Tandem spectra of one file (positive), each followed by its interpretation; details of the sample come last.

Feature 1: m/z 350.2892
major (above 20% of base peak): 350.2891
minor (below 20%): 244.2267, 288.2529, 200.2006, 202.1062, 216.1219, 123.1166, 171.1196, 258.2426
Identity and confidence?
Level 4: C18H40NO5+. Elutes at 56 s. CE 25.
Peak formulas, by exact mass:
350.2891 C18H40NO5+ (precursor)
288.2529 C16H34NO3+ loss of C2H6O2
244.2267 C14H30NO2+
200.2006 C12H26NO+

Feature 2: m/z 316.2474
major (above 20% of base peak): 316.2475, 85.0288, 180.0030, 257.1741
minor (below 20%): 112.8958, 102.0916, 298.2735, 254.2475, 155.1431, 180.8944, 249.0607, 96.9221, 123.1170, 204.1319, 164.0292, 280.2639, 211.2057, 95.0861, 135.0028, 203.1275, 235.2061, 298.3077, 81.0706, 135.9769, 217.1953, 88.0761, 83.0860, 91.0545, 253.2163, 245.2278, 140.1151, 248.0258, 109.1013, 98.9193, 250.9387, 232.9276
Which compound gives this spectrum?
Composition C17H34NO4+; not identified further. (p = 1.00). Elutes at 60 s. CE 25.
Peak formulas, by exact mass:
316.2475 C17H34NO4+ (precursor)
257.1741 C14H25O4+ loss of C3H9N
254.2475 C16H32NO+ loss of CH2O3
155.1431 C10H19O+
123.1170 C9H15+
102.0916 C5H12NO+
85.0288 C4H5O2+

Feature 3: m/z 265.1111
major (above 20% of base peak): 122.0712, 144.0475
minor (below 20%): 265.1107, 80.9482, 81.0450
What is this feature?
Composition C12H17N4OS+; not identified further. Likely class: Diazines. (p = 1.00). Elutes at 51 s. CE 25.
Peak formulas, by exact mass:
265.1107 C12H17N4OS+ (precursor)
144.0475 C6H10NOS+
122.0712 C6H8N3+

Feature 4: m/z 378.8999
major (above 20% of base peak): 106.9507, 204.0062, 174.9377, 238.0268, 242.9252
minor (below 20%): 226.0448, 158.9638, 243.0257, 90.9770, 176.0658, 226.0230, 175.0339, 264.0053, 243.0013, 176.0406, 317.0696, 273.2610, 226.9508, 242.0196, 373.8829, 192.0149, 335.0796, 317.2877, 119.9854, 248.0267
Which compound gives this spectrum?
Unknown. Elutes at 53 s. CE 25.

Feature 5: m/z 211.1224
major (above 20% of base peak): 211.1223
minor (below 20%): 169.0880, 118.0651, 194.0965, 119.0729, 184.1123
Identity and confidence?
Ion C14H15N2+, likely [M+H]+ of C14H14N2; structure open. (p = 0.95). Elutes at 60 s. CE 25.
Possible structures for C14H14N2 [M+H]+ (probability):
4-[(E)-2-(4-aminophenyl)ethenyl]aniline, Nc1ccc(C=Cc2ccc(N)cc2)cc1 (0.25)
not listed (0.75)
Peak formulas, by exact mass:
211.1223 C14H15N2+ (precursor)
194.0965 C14H12N+ loss of NH3
184.1123 C13H14N+ loss of HCN
169.0880 C12H11N+•
119.0729 C8H9N+•
118.0651 C8H8N+ loss of C6H7N

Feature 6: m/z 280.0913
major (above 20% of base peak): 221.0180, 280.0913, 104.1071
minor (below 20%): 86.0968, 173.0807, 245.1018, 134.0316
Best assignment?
C8H20NO6P, seen as [M+Na]+; assigned to Glycero-3-phosphocholine, C[N+](C)(C)CCOP(=O)([O-])OCC(O)CO. Likely class: Glycerophospholipids. (p = 0.98). Elutes at 51 s. CE 25.
Possible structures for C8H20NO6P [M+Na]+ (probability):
Glycero-3-phosphocholine, C[N+](C)(C)CCOP(=O)([O-])OCC(O)CO (0.98)
not listed (0.02)
Peak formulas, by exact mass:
280.0913 C8H20NNaO6P+ (precursor)
221.0180 C5H11NaO6P+ (*CCOP(=O)([O-])OCC(O)CO)
104.1071 C5H14NO+ choline
86.0968 C5H12N+

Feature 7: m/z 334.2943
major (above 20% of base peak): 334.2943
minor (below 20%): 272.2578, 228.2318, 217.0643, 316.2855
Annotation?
Ion C18H40NO4+, likely [M+H]+ of C18H39NO4; structure open. (p = 0.94). Elutes at 56 s. CE 25.
Possible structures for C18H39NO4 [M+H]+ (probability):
2-[2-[decyl-[2-(2-hydroxyethoxy)ethyl]amino]ethoxy]ethanol, CCCCCCCCCCN(CCOCCO)CCOCCO (0.45)
OCCCCCCCCCCCCN(CCO)CCOCCO (in silico) (0.05)
not listed (0.50)
Peak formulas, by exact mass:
334.2943 C18H40NO4+ (precursor)
316.2855 C18H38NO3+ loss of H2O
272.2578 C16H34NO2+ loss of C2H6O2
228.2318 C14H30NO+

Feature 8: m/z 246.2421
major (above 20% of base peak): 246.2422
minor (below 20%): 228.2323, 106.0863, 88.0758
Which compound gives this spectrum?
Composition C14H32NO2+; not identified further. (p = 1.00). Elutes at 57 s. CE 25.
Peak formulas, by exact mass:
246.2422 C14H32NO2+ (precursor)
228.2323 C14H30NO+ loss of H2O

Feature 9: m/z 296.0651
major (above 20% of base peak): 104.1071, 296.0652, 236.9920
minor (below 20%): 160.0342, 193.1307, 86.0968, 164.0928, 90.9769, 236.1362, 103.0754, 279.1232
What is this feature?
C8H20NO6P, seen as [M+K]+; assigned to Glycero-3-phosphocholine, C[N+](C)(C)CCOP(=O)([O-])OCC(O)CO. (p = 0.93). Elutes at 53 s. CE 25.
Possible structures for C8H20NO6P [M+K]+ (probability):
Glycero-3-phosphocholine, C[N+](C)(C)CCOP(=O)([O-])OCC(O)CO (0.93)
not listed (0.07)
Peak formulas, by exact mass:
296.0652 C8H20KNO6P+ (precursor)
236.9920 C5H11KO6P+ (*CCOP(=O)([O-])OCC(O)CO)
104.1071 C5H14NO+ choline
86.0968 C5H12N+

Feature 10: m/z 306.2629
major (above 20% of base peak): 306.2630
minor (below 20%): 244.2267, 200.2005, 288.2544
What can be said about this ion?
Ion C16H36NO4+, likely [M+H]+ of C16H35NO4; structure open. (p = 0.97). Elutes at 54 s. CE 25.
Possible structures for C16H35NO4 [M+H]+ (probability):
2-[2-[2-(2-hydroxyethoxy)ethyl-octylamino]ethoxy]ethanol, CCCCCCCCN(CCOCCO)CCOCCO (0.26)
OCCCCCCCCCCN(CCO)CCOCCO (in silico) (0.10)
not listed (0.64)
Peak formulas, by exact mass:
306.2630 C16H36NO4+ (precursor)
288.2544 C16H34NO3+ loss of H2O
244.2267 C14H30NO2+ loss of C2H6O2
200.2005 C12H26NO+

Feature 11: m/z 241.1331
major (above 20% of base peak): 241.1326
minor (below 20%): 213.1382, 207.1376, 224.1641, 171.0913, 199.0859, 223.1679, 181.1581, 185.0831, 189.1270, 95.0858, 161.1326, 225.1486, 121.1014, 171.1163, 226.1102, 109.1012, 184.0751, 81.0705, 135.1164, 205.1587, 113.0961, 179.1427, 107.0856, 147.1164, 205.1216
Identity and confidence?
Composition C15H17N2O+; not identified further. (p = 0.91). Elutes at 56 s. CE 25.
Peak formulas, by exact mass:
241.1326 C15H17N2O+ (precursor)
213.1382 C14H17N2+ loss of CO
199.0859 C12H11N2O+ loss of C3H6
171.1163 C13H15+ loss of C2H2N2O
171.0913 C11H11N2+ loss of C4H6O
121.1014 C9H13+
95.0858 C7H11+

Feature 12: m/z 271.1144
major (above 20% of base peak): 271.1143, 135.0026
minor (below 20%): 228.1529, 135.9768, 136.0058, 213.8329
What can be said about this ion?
Unknown. Elutes at 53 s. CE 25.

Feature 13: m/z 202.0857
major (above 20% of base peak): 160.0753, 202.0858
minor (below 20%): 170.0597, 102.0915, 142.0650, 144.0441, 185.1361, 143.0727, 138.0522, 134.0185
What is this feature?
Composition C12H12NO2+; not identified further. (p = 1.00). Elutes at 51 s. CE 25.
Peak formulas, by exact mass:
202.0858 C12H12NO2+ (precursor)
170.0597 C11H8NO+ loss of CH4O
160.0753 C10H10NO+ loss of C2H2O

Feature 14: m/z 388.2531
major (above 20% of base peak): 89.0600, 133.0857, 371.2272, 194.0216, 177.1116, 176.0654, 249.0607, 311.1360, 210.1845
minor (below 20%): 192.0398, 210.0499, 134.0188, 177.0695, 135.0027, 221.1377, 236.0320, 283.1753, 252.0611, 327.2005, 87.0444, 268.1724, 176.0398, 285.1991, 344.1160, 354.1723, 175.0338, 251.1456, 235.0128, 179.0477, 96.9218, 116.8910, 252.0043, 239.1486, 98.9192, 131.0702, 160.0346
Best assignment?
Composition C16H38NO9+; not identified further. Likely class: Organooxygen compounds. (p = 0.99). Elutes at 51 s. CE 25.
Peak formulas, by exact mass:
371.2272 C16H35O9+ loss of NH3
283.1753 C12H27O7+
210.1845 C13H24NO+
177.1116 C8H17O4+
133.0857 C6H13O3+
89.0600 C4H9O2+
87.0444 C4H7O2+

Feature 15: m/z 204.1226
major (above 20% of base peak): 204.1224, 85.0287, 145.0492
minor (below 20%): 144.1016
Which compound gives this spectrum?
Composition C9H18NO4+; not identified further. (p = 1.00). Elutes at 52 s. CE 25.
Peak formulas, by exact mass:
204.1224 C9H18NO4+ (precursor)
145.0492 C6H9O4+ loss of C3H9N
144.1016 C7H14NO2+ loss of C2H4O2
85.0287 C4H5O2+

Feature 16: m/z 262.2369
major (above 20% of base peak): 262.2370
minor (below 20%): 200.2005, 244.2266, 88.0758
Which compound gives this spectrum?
Ion C14H32NO3+, likely [M+H]+ of C14H31NO3; structure open. Likely class: Organonitrogen compounds. (p = 0.99). Elutes at 54 s. CE 25.
Possible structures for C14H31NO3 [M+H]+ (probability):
2-[2-(2-hydroxyethoxy)ethyl-octylamino]ethanol, CCCCCCCCN(CCO)CCOCCO (0.49)
not listed (0.51)
Peak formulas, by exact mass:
262.2370 C14H32NO3+ (precursor)
244.2266 C14H30NO2+ loss of H2O
200.2005 C12H26NO+ loss of C2H6O2
88.0758 C4H10NO+

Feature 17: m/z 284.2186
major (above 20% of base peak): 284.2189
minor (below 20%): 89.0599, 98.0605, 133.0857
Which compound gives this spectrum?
Ion C14H31NNaO3+, likely [M+Na]+ of C14H31NO3; structure open. Likely class: Organonitrogen compounds. This ion alone may not settle the call. (p = 0.92). Elutes at 54 s. CE 25.
Peak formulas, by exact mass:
284.2189 C14H31NNaO3+ (precursor)
98.0605 C5H8NO+

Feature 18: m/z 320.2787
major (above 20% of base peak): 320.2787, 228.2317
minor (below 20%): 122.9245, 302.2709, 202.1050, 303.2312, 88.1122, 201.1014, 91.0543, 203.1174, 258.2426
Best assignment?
Composition C17H38NO4+; not identified further. (p = 0.91). Elutes at 58 s. CE 25.
Possible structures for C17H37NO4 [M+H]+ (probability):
3-[2,3-dihydroxypropyl(undecyl)amino]propane-1,2-diol, CCCCCCCCCCCN(CC(O)CO)CC(O)CO (0.11)
5-(dodecylamino)pentane-1,2,3,4-tetrol, CCCCCCCCCCCCNCC(O)C(O)C(O)CO (0.04)
not listed (0.85)
Peak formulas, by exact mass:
320.2787 C17H38NO4+ (precursor)
228.2317 C14H30NO+ loss of C3H8O3

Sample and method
Species: Homo sapiens
Acquired on: ABI Sciex 6600 TripleTOF
Study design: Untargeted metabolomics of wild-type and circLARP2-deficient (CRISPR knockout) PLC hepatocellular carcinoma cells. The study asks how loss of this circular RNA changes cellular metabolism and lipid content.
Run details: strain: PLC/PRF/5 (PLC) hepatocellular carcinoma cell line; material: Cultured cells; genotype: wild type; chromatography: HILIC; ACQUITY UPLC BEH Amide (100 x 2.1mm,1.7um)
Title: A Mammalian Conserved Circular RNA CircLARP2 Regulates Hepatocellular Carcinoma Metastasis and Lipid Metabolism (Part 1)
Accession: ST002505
